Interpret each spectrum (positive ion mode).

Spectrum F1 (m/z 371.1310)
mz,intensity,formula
126.8329,2,
258.0790,2,
327.1424,11,C14H24NaO7+ (loss of CO2)
342.6584,2,
371.1313,100,C15H24NaO9+ (precursor)
Ion C15H24NaO9+, likely [M+Na]+ of C15H24O9; structure open. Another ion of the same compound would help confirm this.

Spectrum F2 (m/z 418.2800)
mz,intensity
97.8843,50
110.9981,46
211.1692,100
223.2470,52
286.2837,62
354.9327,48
Unknown.

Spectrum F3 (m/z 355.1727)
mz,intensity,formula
73.0474,1,
91.0577,2,
203.0527,13,C6H12NaO6+ (loss of C10H16O)
285.0116,2,
355.1726,100,C16H28NaO7+ (precursor)
Ion C16H28NaO7+, likely [M+Na]+ of C16H28O7; structure open.

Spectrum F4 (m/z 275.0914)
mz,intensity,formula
107.0495,100,C7H7O+ hydroxybenzyl
169.0495,17,C8H9O4+ (loss of C7H6O)
275.0910,4,C15H15O5+ (precursor)
Best structure, with high confidence: phloretin, O=C(CCc1ccc(O)cc1)c1c(O)cc(O)cc1O (C15H14O5, [M+H]+). Class: Linear 1,3-diarylpropanoids.
Possible structures for C15H14O5 [M+H]+ (probability): phloretin, O=C(CCc1ccc(O)cc1)c1c(O)cc(O)cc1O, p=0.93; not listed, p=0.07

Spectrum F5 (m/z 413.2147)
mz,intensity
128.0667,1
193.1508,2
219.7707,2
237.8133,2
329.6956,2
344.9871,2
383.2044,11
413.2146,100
Unknown.

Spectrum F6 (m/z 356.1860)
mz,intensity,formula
251.1073,6,C17H15O2+ (loss of C4H11NO2)
263.1062,2,
279.1015,26,C18H15O3+ (loss of C3H11NO)
294.1250,100,C19H18O3+•
295.0966,30,
310.1198,51,C19H18O4+•
325.1432,72,C20H21O4+ (loss of CH5N)
356.1854,68,C21H26NO4+ (precursor)
Level 2: Glaucine | C21H25NO4 | [M+H]+ | COc1cc2c(cc1OC)-c1c(OC)c(OC)cc3c1C(C2)N(C)CC3. (Aporphines).

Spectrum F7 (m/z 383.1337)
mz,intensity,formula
57.0707,3,
85.0289,2,
221.0808,100,C12H13O4+ (loss of C6H10O5)
286.1938,2,
365.1219,3,
Ion formula C18H23O9+; adduct and structure open. Class: Cinnamic acids and derivatives.

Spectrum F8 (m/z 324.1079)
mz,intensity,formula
113.0600,3,
119.0493,5,C8H7O+
147.0442,100,C9H7O2+ (loss of C6H11NO5)
307.0818,4,C15H15O7+ (loss of NH3)
Ion formula C15H18NO7+; adduct and structure open. Class: Cinnamic acids and derivatives.

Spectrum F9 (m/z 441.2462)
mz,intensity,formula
142.8581,3,
201.0374,7,C6H10NaO6+
202.0862,3,
203.0537,8,C6H12NaO6+
257.9969,2,
261.1826,3,C15H26NaO2+ (loss of C6H12O6)
263.1989,9,C15H28NaO2+ (loss of C6H10O6)
391.0659,2,
406.2272,2,
441.2468,100,C21H38NaO8+ (precursor)
Ion C21H38NaO8+, likely [M+Na]+ of C21H38O8; structure open.

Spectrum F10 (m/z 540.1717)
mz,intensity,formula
97.0290,100,C5H5O2+
105.0341,8,C7H5O+
181.9121,2,
186.1483,2,
219.0650,3,
237.0756,5,C12H13O5+
262.8617,2,
277.8534,2,
351.1075,3,
Ion C24H30NO13+, likely [M+NH4]+ of C24H26O13; structure open.
Possible structures for C24H26O13 [M+NH4]+ (probability): O=C(OCC1(O)COC(OC2C(Oc3ccc(O)c(C(=O)O)c3)OCC(O)C2O)C1O)c1ccccc1 (in silico), p=0.23; not listed, p=0.77

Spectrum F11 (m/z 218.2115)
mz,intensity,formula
63.0133,3,
88.0763,7,C4H10NO+ (loss of C8H18O)
102.0921,4,C5H12NO+ (loss of C7H16O)
106.0867,8,C4H12NO2+ (loss of C8H16)
200.2014,4,C12H26NO+ (loss of H2O)
218.2115,100,C12H28NO2+ (precursor)
Ion C12H28NO2+, likely [M+H]+ of C12H27NO2; structure open.
Possible structures (probability): 2-[2-hydroxyethyl(octyl)amino]ethanol, CCCCCCCCN(CCO)CCO as [M+H]+, p=0.42; Dodecanoic acid, CCCCCCCCCCCC(=O)O as [M+NH4]+, p=0.19; not listed, p=0.39

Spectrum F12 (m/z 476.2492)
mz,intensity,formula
85.0292,10,C4H5O2+
87.0081,3,
95.0861,7,C7H11+
99.0810,5,C6H11O+
105.0187,6,C3H5O4+
109.0288,5,C6H5O2+
119.0859,33,C9H11+
125.0857,3,
127.0393,5,C6H7O3+
133.1013,69,C10H13+
135.1171,9,C10H15+
175.1483,100,C13H19+
193.1588,30,C13H21O+
211.1693,38,C13H23O2+
Ion C22H38NO10+, likely [M+NH4]+ of C22H34O10; structure open.
Possible structures for C22H34O10 [M+NH4]+ (probability): CC1=CC(=O)CC(C)(C)C1CCC(C)OC1OC(COC(=O)CC(=O)O)C(O)C(O)C1O, p=0.38; CC(=O)CCC1=C(C)CC(OC2OC(COC(=O)CC(=O)O)C(O)C(O)C2O)CC1(C)C (in silico), p=0.04; not listed, p=0.58
